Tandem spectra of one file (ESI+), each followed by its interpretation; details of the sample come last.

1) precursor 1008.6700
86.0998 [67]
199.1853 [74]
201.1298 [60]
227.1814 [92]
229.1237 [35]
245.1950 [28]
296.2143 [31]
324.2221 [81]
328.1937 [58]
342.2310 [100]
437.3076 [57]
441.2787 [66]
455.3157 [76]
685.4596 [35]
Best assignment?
Peaks explained: 437.3076 C29H41O3+, 328.1937 C20H26NO3+, 296.2143 C19H26N3+, 229.1237 C15H17O2+, 227.1814 C17H23+, 201.1298 C14H17O+. C51H90N7O13+ fits the precursor and fragments; [M+H]+ of C51H89N7O13. Structure not assigned. Retention time: 584 s.

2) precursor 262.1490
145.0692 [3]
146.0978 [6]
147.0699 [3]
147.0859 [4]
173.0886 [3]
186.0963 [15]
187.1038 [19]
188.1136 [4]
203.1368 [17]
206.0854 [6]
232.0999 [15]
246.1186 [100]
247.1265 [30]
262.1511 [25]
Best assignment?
Ion C12H24NO3S+; neutral C12H23NO3S, RDBE 2; structure open. Retention time: 365 s.

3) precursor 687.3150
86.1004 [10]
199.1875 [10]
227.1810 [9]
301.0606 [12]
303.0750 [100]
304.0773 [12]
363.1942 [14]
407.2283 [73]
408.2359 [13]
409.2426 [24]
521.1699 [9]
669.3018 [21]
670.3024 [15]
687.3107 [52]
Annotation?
Fragments: 669.3018 C36H43F2N2O8+, 303.0750 C19H9F2N2+, 199.1875 C13H24F+. Best formula C36H44F2N2O9 as [M+H]+; not identified further. Retention time: 82 s.

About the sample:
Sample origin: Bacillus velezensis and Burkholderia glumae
Mass spectrometer: Xevo G2 Q-Tof
Study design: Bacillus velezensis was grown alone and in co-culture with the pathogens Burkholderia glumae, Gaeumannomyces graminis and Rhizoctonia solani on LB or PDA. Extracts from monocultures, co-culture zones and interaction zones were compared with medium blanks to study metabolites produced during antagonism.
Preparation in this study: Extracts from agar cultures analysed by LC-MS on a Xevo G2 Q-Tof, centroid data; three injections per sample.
Run details: setting: interaction zone; treatment: co-culture with B. glumae
Data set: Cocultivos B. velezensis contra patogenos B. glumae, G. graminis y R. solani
Tags: coculture
